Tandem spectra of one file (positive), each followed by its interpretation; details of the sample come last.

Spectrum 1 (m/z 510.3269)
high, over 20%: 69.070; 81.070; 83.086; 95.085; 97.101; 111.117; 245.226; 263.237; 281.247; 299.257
Ion C24H48NO10+, likely [M+NH4]+ of C24H44O10; structure open. Elutes at 5.1 min.
Fragment ions: 69.070 = C5H9+ | 81.070 = C6H9+ | 83.086 = C6H11+ | 95.085 = C7H11+ | 97.101 = C7H13+ | 111.117 = C8H15+ | 245.226 = C18H29+ | 263.237 = C18H31O+ | 281.247 = C18H33O2+ | 299.257 = C18H35O3+

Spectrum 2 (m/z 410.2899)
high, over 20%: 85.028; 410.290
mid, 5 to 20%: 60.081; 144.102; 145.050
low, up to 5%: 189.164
Lipid: CAR 16:3;O (C23H39NO5, [M+H]+). Elutes at 5.1 min.
Fragment ions: 60.081 = C3H10N+ | 85.028 = C4H5O2+ | 144.102 = C7H14NO2+ | 145.050 = C6H9O4+ | 410.290 = C23H40NO5+ (precursor)

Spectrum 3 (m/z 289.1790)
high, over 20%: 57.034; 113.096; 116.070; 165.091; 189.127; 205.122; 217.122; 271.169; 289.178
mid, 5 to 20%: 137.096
Best ion formula, uncertain: C18H25O3+. Elutes at 5.1 min.
Fragment ions: 57.034 = C3H5O+ | 113.096 = C7H13O+ (C11H12O2 lost) | 137.096 = C9H13O+ (C9H12O2 lost) | 165.091 = C10H13O2+ (C8H12O lost) | 189.127 = C13H17O+ (C5H8O2 lost) | 205.122 = C13H17O2+ (C5H8O lost) | 217.122 = C14H17O2+ (C4H8O lost) | 271.169 = C18H23O2+ (H2O lost) | 289.178 = C18H25O3+ (precursor)

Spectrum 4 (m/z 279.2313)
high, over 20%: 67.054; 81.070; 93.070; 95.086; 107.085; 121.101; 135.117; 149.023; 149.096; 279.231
Ion formula C18H31O2+; adduct and structure open. Elutes at 5.1 min.
Fragment ions: 67.054 = C5H7+ | 81.070 = C6H9+ (C12H22O2 lost) | 93.070 = C7H9+ (C11H22O2 lost) | 95.086 = C7H11+ (C11H20O2 lost) | 107.085 = C8H11+ (C10H20O2 lost) | 121.101 = C9H13+ (C9H18O2 lost) | 135.117 = C10H15+ (C8H16O2 lost) | 149.096 = C10H13O+ (C8H18O lost) | 279.231 = C18H31O2+ (precursor)

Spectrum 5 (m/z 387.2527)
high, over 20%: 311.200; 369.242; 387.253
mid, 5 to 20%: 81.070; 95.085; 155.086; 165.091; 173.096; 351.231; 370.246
Ion formula C24H35O4+; adduct and structure open. Likely class: Steroids and steroid derivatives. Elutes at 5.1 min.
Fragment ions: 81.070 = C6H9+ | 95.085 = C7H11+ | 155.086 = C12H11+ | 165.091 = C10H13O2+ | 173.096 = C12H13O+ | 311.200 = C21H27O2+ (C3H8O2 lost) | 351.231 = C24H31O2+ (2 H2O lost) | 369.242 = C24H33O3+ (H2O lost) | 387.253 = C24H35O4+ (precursor)

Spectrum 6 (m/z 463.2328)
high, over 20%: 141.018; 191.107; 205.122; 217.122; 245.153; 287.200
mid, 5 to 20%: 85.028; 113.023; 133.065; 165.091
Ion formula C25H35O8+; adduct and structure open. Elutes at 5.2 min.
Fragment ions: 85.028 = C4H5O2+ | 113.023 = C5H5O3+ | 133.065 = C9H9O+ | 141.018 = C6H5O4+ | 165.091 = C10H13O2+ | 191.107 = C12H15O2+ | 205.122 = C13H17O2+ | 217.122 = C14H17O2+ | 245.153 = C16H21O2+ | 287.200 = C19H27O2+ (C6H8O6 lost)

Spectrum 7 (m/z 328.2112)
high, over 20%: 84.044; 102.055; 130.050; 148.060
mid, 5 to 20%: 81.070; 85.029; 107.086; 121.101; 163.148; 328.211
Ion formula C17H30NO5+; adduct and structure open. Likely class: Carboxylic acids and derivatives. Elutes at 5.2 min.
Fragment ions: 81.070 = C6H9+ | 84.044 = C4H6NO+ | 85.029 = C4H5O2+ | 102.055 = C4H8NO2+ | 107.086 = C8H11+ | 121.101 = C9H13+ | 130.050 = C5H8NO3+ (C12H22O2 lost) | 148.060 = C5H10NO4+ (C12H20O lost) | 163.148 = C12H19+ (C5H11NO5 lost) | 328.211 = C17H30NO5+ (precursor)

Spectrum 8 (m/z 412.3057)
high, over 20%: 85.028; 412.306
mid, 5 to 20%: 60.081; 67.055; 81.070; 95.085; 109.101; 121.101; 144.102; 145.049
Fragments are those of a acylcarnitine. Mass fits CAR 16:2;O, C23H41NO5, as [M+H]+. Elutes at 5.2 min.
Fragment ions: 60.081 = C3H10N+ | 67.055 = C5H7+ | 81.070 = C6H9+ | 85.028 = C4H5O2+ | 95.085 = C7H11+ | 109.101 = C8H13+ | 121.101 = C9H13+ | 144.102 = C7H14NO2+ | 145.049 = C6H9O4+ | 412.306 = C23H42NO5+ (precursor)

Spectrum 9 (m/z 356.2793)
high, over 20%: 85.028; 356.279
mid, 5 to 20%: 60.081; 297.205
CAR 13:1, C20H37NO4, [M+H]+; acylcarnitine by its class-specific fragments. The chain is known only by its carbons and double bonds. Elutes at 5.2 min.
Fragment ions: 60.081 = C3H10N+ | 85.028 = C4H5O2+ | 297.205 = C17H29O4+ (C3H9N lost) | 356.279 = C20H38NO4+ (precursor)

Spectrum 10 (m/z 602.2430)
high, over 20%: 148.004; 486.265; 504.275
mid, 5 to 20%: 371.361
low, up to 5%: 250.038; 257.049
Ion C26H45NNaO9S2+, likely [M+Na]+ of C26H45NO9S2; structure open. Elutes at 5.3 min.
Fragment ions: 250.038 = C8H12NO6S+ | 257.049 = C11H13O5S+ | 504.275 = C26H43NNaO5S+ (H2O4S lost)
Ranked candidates for C26H45NO9S2 [M+Na]+: 0.05 Taurochenodeoxycholic acid 7-sulfate, CC(CCC(=O)NCCS(=O)(=O)O)C1CCC2C3C(OS(=O)(=O)O)CC4CC(O)CCC4(C)C3CCC12C | 0.05 Taurochenodeoxycholic acid 3-sulfate, CC(CCC(=O)NCCS(=O)(=O)O)C1CCC2C3C(O)CC4CC(OS(=O)(=O)O)CCC4(C)C3CCC12C | 0.90 other

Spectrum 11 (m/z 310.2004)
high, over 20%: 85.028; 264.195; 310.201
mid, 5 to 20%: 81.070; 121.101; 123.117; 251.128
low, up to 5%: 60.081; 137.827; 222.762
Fragments are those of a acylcarnitine. Mass fits CAR 10:3, C17H27NO4, as [M+H]+. Elutes at 5.3 min.
Fragment ions: 60.081 = C3H10N+ | 81.070 = C6H9+ | 85.028 = C4H5O2+ | 121.101 = C9H13+ (C8H15NO4 lost) | 123.117 = C9H15+ (C8H13NO4 lost) | 251.128 = C14H19O4+ (C3H9N lost) | 264.195 = C16H26NO2+ (CH2O2 lost) | 310.201 = C17H28NO4+ (precursor)

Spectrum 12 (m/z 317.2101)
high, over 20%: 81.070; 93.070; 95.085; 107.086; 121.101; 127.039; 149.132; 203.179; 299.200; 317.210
Ion formula C20H29O3+; adduct and structure open. Elutes at 5.3 min.
Fragment ions: 81.070 = C6H9+ | 93.070 = C7H9+ | 95.085 = C7H11+ | 107.086 = C8H11+ | 121.101 = C9H13+ (C11H16O3 lost) | 127.039 = C6H7O3+ (C14H22 lost) | 149.132 = C11H17+ (C9H12O3 lost) | 203.179 = C15H23+ (C5H6O3 lost) | 299.200 = C20H27O2+ (H2O lost) | 317.210 = C20H29O3+ (precursor)

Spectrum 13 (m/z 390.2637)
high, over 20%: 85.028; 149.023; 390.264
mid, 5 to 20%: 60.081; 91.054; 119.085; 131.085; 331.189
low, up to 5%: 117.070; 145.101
Ion formula C23H36NO4+; adduct and structure open. Elutes at 5.3 min.
Fragment ions: 60.081 = C3H10N+ | 85.028 = C4H5O2+ | 91.054 = C7H7+ | 117.070 = C9H9+ | 119.085 = C9H11+ | 131.085 = C10H11+ | 145.101 = C11H13+ | 149.023 = C8H5O3+ | 331.189 = C20H27O4+ (C3H9N lost) | 390.264 = C23H36NO4+ (precursor)

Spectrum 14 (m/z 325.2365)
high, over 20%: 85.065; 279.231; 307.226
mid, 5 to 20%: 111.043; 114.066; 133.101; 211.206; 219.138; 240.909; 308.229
Ion formula C19H33O4+; adduct and structure open. Elutes at 5.3 min.
Fragment ions: 85.065 = C5H9O+ | 111.043 = C6H7O2+ | 133.101 = C10H13+ (C9H20O4 lost) | 211.206 = C14H27O+ (C5H6O3 lost) | 279.231 = C18H31O2+ (CH2O2 lost) | 307.226 = C19H31O3+ (H2O lost)
Ranked candidates for C19H32O4 [M+H]+: 0.13 3-(1-hydroxypentylidene)-6-nonyloxane-2,4-dione, CCCCCCCCCC1CC(=O)C(=C(O)CCCC)C(=O)O1 | 0.07 3-(1-hydroxyundecylidene)-6-propyloxane-2,4-dione, CCCCCCCCCCC(O)=C1C(=O)CC(CCC)OC1=O | 0.06 6-decyl-3-(1-hydroxybutylidene)oxane-2,4-dione, CCCCCCCCCCC1CC(=O)C(=C(O)CCC)C(=O)O1 | 0.74 other

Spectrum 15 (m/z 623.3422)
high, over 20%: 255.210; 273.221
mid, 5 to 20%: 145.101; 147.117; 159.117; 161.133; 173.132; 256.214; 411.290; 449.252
Ion C33H51O11+, likely [M+H]+ of C33H50O11; structure open. Elutes at 5.4 min.
Fragment ions: 145.101 = C11H13+ | 147.117 = C11H15+ | 159.117 = C12H15+ | 161.133 = C12H17+ | 173.132 = C13H17+ | 255.210 = C19H27+ | 273.221 = C19H29O+ | 411.290 = C27H39O3+ | 449.252 = C25H37O7+ (C8H14O4 lost)
Ranked candidates for C33H50O11 [M+H]+: 0.14 CC1C2C(CC3C4CCC5CC(OC6OC(C(=O)O)C(O)C(O)C6O)CCC5(C)C4CCC32C)OC12CCC(C(=O)O)CO2 (in silico) | 0.86 other

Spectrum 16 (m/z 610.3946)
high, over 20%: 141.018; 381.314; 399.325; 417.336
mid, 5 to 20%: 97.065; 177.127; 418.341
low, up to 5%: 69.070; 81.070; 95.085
Ion C33H56NO9+, likely [M+NH4]+ of C33H52O9; structure open. Elutes at 5.4 min.
Fragment ions: 69.070 = C5H9+ | 81.070 = C6H9+ | 95.085 = C7H11+ | 97.065 = C6H9O+ | 141.018 = C6H5O4+ | 177.127 = C12H17O+ | 381.314 = C27H41O+ | 399.325 = C27H43O2+ | 417.336 = C27H45O3+ (C6H11NO6 lost)

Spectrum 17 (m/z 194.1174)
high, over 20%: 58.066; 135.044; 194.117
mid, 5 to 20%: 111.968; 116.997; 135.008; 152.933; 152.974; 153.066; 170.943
Ion formula C11H16NO2+; adduct and structure open. Elutes at 5.5 min.
Fragment ions: 58.066 = C3H8N+ (C8H8O2 lost) | 135.044 = C8H7O2+ (C3H9N lost) | 194.117 = C11H16NO2+ (precursor)

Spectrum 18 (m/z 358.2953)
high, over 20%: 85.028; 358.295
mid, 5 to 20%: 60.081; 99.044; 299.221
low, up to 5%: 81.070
acylcarnitine; CAR 13:0; C20H39NO4; [M+H]+. Elutes at 5.5 min.
Fragment ions: 60.081 = C3H10N+ | 85.028 = C4H5O2+ | 99.044 = C5H7O2+ | 299.221 = C17H31O4+ (C3H9N lost) | 358.295 = C20H40NO4+ (precursor)

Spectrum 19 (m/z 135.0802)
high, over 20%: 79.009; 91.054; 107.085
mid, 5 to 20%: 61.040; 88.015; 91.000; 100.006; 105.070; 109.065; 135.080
Ion formula C9H11O+; adduct and structure open. Elutes at 5.5 min.
Fragment ions: 91.054 = C7H7+ (C2H4O lost) | 105.070 = C8H9+ (CH2O lost) | 107.085 = C8H11+ (CO lost) | 109.065 = C7H9O+ (C2H2 lost) | 135.080 = C9H11O+ (precursor)
Ranked candidates for C9H10O [M+H]+: 0.06 Cinnamic alcohol, OCC=Cc1ccccc1 | 0.04 2,4-Dimethylbenzaldehyde, Cc1ccc(C=O)c(C)c1 | 0.03 2-Phenylpropanal, CC(C=O)c1ccccc1 | 0.87 other

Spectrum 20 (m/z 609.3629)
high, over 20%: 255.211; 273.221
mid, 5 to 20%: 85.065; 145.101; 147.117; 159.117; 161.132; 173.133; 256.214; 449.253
Ion formula C33H53O10+; adduct and structure open. Likely class: Steroids and steroid derivatives. Elutes at 5.5 min.
Fragment ions: 85.065 = C5H9O+ | 145.101 = C11H13+ | 147.117 = C11H15+ | 159.117 = C12H15+ | 161.132 = C12H17+ | 173.133 = C13H17+ | 255.211 = C19H27+ | 273.221 = C19H29O+ | 449.253 = C25H37O7+ (C8H16O3 lost)

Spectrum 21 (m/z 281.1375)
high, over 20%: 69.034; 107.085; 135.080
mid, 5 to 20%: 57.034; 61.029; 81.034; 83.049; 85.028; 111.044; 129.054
Ion formula C15H21O5+; adduct and structure open. Elutes at 5.5 min.
Fragment ions: 57.034 = C3H5O+ | 61.029 = C2H5O2+ | 69.034 = C4H5O+ | 81.034 = C5H5O+ | 83.049 = C5H7O+ (C10H14O4 lost) | 85.028 = C4H5O2+ (C11H16O3 lost) | 107.085 = C8H11+ (C7H10O5 lost) | 111.044 = C6H7O2+ (C9H14O3 lost) | 129.054 = C6H9O3+ (C9H12O2 lost) | 135.080 = C9H11O+ (C6H10O4 lost)
Ranked candidates for C15H22O6 [M+H-H2O]+: 0.27 Cc1ccc(C2OC(CO)C(O)C(C(O)CO)O2)cc1C | 0.09 Cc1ccc(C2OCC(O)C(C(O)C(O)CO)O2)cc1C | 0.07 Cc1ccc(C2OCC(O)C(C(O)C(O)CO)O2)c(C)c1 | 0.57 other

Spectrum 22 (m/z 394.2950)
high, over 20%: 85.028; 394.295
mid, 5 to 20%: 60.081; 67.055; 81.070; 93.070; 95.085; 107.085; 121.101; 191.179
Ion formula C23H40NO4+; adduct and structure open. Likely class: Fatty Acyls. Elutes at 5.5 min.
Fragment ions: 60.081 = C3H10N+ | 67.055 = C5H7+ | 81.070 = C6H9+ | 85.028 = C4H5O2+ | 93.070 = C7H9+ | 95.085 = C7H11+ | 107.085 = C8H11+ | 121.101 = C9H13+ | 191.179 = C14H23+ | 394.295 = C23H40NO4+ (precursor)

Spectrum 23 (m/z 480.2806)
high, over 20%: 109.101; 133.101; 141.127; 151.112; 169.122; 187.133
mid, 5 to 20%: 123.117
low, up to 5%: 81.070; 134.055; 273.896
Ion C22H42NO10+, likely [M+NH4]+ of C22H38O10; structure open. Likely class: Fatty Acyls. Elutes at 5.5 min.
Fragment ions: 81.070 = C6H9+ | 109.101 = C8H13+ | 123.117 = C9H15+ | 133.101 = C10H13+ | 141.127 = C9H17O+ | 151.112 = C10H15O+ | 169.122 = C10H17O2+ | 187.133 = C10H19O3+

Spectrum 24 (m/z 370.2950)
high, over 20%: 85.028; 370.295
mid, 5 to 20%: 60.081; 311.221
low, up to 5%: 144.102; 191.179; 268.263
Fragments are those of a acylcarnitine. Mass fits CAR 14:1, C21H39NO4, as [M+H]+. Elutes at 5.6 min.
Fragment ions: 60.081 = C3H10N+ | 85.028 = C4H5O2+ | 311.221 = C18H31O4+ (C3H9N lost) | 370.295 = C21H40NO4+ (precursor)

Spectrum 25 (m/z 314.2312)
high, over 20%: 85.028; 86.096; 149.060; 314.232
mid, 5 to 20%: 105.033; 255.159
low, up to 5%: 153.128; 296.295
Level 3: CAR 10:1 | C17H31NO4 | [M+H]+. Elutes at 5.6 min.
Fragment ions: 85.028 = C4H5O2+ | 86.096 = C5H12N+ | 105.033 = C7H5O+ | 149.060 = C9H9O2+ (C8H23NO2 lost) | 255.159 = C14H23O4+ (C3H9N lost) | 314.232 = C17H32NO4+ (precursor)

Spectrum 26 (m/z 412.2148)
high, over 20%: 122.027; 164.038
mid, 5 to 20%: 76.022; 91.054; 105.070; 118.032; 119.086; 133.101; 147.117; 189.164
Ion C21H34NO5S+, likely [M+H]+ of C21H33NO5S; structure open. Elutes at 5.7 min.
Fragment ions: 76.022 = C2H6NS+ | 91.054 = C7H7+ | 105.070 = C8H9+ | 118.032 = C4H8NOS+ | 119.086 = C9H11+ | 122.027 = C3H8NO2S+ | 133.101 = C10H13+ | 147.117 = C11H15+ | 164.038 = C5H10NO3S+ | 189.164 = C14H21+
Ranked candidates for C21H33NO5S [M+H]+: 0.14 CCCCCCCC=CC=CC=CC(CC(=O)O)SCC(NC(C)=O)C(=O)O (in silico) | 0.03 CCCCCC=CC=CC=CC(CCCC(=O)O)SCC(NC(C)=O)C(=O)O (in silico) | 0.83 other

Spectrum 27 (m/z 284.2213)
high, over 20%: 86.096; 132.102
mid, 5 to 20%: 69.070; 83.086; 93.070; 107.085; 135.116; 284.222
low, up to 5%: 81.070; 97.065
Ion C16H30NO3+, likely [M+H]+ of C16H29NO3; structure open. Elutes at 5.7 min.
Fragment ions: 69.070 = C5H9+ | 83.086 = C6H11+ | 86.096 = C5H12N+ (C11H18O3 lost) | 93.070 = C7H9+ (C9H21NO3 lost) | 97.065 = C6H9O+ (C10H21NO2 lost) | 107.085 = C8H11+ (C8H19NO3 lost) | 132.102 = C6H14NO2+ (C10H16O lost) | 135.116 = C10H15+ (C6H15NO3 lost) | 284.222 = C16H30NO3+ (precursor)

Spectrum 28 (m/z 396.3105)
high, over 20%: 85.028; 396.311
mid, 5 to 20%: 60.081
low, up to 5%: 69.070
Ion formula C23H42NO4+; adduct and structure open. Likely class: Fatty Acyls. Elutes at 5.7 min.
Fragment ions: 60.081 = C3H10N+ | 69.070 = C5H9+ | 85.028 = C4H5O2+ | 396.311 = C23H42NO4+ (precursor)

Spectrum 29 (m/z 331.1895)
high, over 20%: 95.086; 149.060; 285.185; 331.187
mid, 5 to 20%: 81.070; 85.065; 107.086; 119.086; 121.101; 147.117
Ion formula C20H27O4+; adduct and structure open. Elutes at 5.7 min.
Fragment ions: 81.070 = C6H9+ | 85.065 = C5H9O+ | 95.086 = C7H11+ | 107.086 = C8H11+ | 119.086 = C9H11+ | 121.101 = C9H13+ | 147.117 = C11H15+ (C9H12O4 lost) | 149.060 = C9H9O2+ (C11H18O2 lost) | 285.185 = C19H25O2+ (CH2O2 lost) | 331.187 = C20H27O4+ (precursor)

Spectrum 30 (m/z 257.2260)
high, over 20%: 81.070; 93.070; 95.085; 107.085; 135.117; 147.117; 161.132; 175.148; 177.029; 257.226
Ion formula C19H29+; adduct and structure open. Elutes at 5.8 min.
Fragment ions: 81.070 = C6H9+ (C13H20 lost) | 93.070 = C7H9+ (C12H20 lost) | 95.085 = C7H11+ (C12H18 lost) | 107.085 = C8H11+ (C11H18 lost) | 135.117 = C10H15+ (C9H14 lost) | 147.117 = C11H15+ (C8H14 lost) | 161.132 = C12H17+ (C7H12 lost) | 175.148 = C13H19+ (C6H10 lost) | 257.226 = C19H29+ (precursor)

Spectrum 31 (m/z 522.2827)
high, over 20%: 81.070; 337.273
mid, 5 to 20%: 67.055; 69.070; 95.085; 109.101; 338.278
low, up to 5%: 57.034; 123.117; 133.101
Ion formula C24H45NO9P+; adduct and structure open. Elutes at 5.8 min.
Fragment ions: 67.055 = C5H7+ | 69.070 = C5H9+ | 81.070 = C6H9+ | 95.085 = C7H11+ | 109.101 = C8H13+ | 123.117 = C9H15+ | 133.101 = C10H13+ | 337.273 = C21H37O3+ (C3H8NO6P lost)

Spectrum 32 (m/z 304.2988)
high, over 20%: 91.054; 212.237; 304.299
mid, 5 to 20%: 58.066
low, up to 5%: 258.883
Benzododecinium, CCCCCCCCCCCC[N+](C)(C)Cc1ccccc1 or a close isomer (C21H38N, [M]+). Likely class: Benzene and substituted derivatives. Elutes at 6.0 min.
Fragment ions: 58.066 = C3H8N+ | 91.054 = C7H7+ | 212.237 = C14H30N+ (C7H8 lost) | 304.299 = C21H38N+ (precursor)
Ranked candidates for C21H38N [M]+: 0.97 Benzododecinium, CCCCCCCCCCCC[N+](C)(C)Cc1ccccc1 | 0.03 other

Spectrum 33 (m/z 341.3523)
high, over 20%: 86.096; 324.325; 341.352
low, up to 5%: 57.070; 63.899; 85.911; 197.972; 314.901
Ion C21H45N2O+, likely [M+H]+ of C21H44N2O; structure open. Elutes at 6.1 min.
Fragment ions: 57.070 = C4H9+ | 86.096 = C5H12N+ | 324.325 = C21H42NO+ (NH3 lost) | 341.352 = C21H45N2O+ (precursor)

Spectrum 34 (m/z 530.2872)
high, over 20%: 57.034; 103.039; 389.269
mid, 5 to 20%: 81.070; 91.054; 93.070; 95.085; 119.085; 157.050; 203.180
Ion formula C26H45NO8P+; adduct and structure open. Elutes at 6.2 min.
Fragment ions: 57.034 = C3H5O+ | 81.070 = C6H9+ | 91.054 = C7H7+ | 93.070 = C7H9+ | 95.085 = C7H11+ | 103.039 = C4H7O3+ | 119.085 = C9H11+ | 157.050 = C7H9O4+ | 203.180 = C15H23+ | 389.269 = C24H37O4+ (C2H8NO4P lost)

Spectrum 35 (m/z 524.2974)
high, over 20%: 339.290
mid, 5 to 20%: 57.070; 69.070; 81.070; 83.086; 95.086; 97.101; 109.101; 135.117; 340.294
Ion formula C24H47NO9P+; adduct and structure open. Elutes at 6.2 min.
Fragment ions: 57.070 = C4H9+ | 69.070 = C5H9+ | 81.070 = C6H9+ | 83.086 = C6H11+ | 95.086 = C7H11+ | 97.101 = C7H13+ | 109.101 = C8H13+ | 135.117 = C10H15+ | 339.290 = C21H39O3+ (C3H8NO6P lost)

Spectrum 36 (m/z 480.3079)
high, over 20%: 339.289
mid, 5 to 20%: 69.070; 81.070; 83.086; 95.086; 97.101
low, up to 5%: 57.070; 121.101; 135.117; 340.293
Lipid: LPE 18:1 (C23H46NO7P, [M+H]+). Double-bond position and branching are not determined. Elutes at 6.2 min.
Fragment ions: 57.070 = C4H9+ | 69.070 = C5H9+ | 81.070 = C6H9+ | 83.086 = C6H11+ | 95.086 = C7H11+ | 97.101 = C7H13+ | 121.101 = C9H13+ | 339.289 = C21H39O3+ (C2H8NO4P lost)

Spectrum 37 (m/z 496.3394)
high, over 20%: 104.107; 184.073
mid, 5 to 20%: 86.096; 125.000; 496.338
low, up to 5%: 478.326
LPC 16:0, C24H50NO7P, [M+H]+; lysophosphatidylcholine by its class-specific fragments. The spectrum gives chain length, not branching or attachment site. Elutes at 6.3 min.
Fragment ions: 86.096 = C5H12N+ | 104.107 = C5H14NO+ | 125.000 = C2H6O4P+ | 184.073 = C5H15NO4P+ | 496.338 = C24H51NO7P+ (precursor)

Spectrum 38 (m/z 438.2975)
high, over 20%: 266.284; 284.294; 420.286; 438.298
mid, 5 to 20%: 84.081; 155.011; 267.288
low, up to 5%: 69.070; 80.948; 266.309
[M+H]+ of LPE O-16:1, C21H44NO6P; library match, given at the level the spectrum supports. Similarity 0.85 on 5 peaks. Elutes at 6.3 min.
Fragment ions: 84.081 = C5H10N+ | 155.011 = C3H8O5P+ | 266.284 = C18H36N+ (C3H9O6P lost) | 284.294 = C18H38NO+ (C3H7O5P lost) | 420.286 = C21H43NO5P+ (H2O lost) | 438.298 = C21H45NO6P+ (precursor)

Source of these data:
Sample origin: Homo sapiens
MS platform: Q Exactive
Study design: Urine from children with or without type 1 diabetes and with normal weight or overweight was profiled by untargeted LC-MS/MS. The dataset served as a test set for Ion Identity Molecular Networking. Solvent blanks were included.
Material: urine
Method: C18 RP-UHPLC, positive mode, Q Exactive
Project: IIN - Seed Urine Data
Keywords: Urine, Diabetes, Human
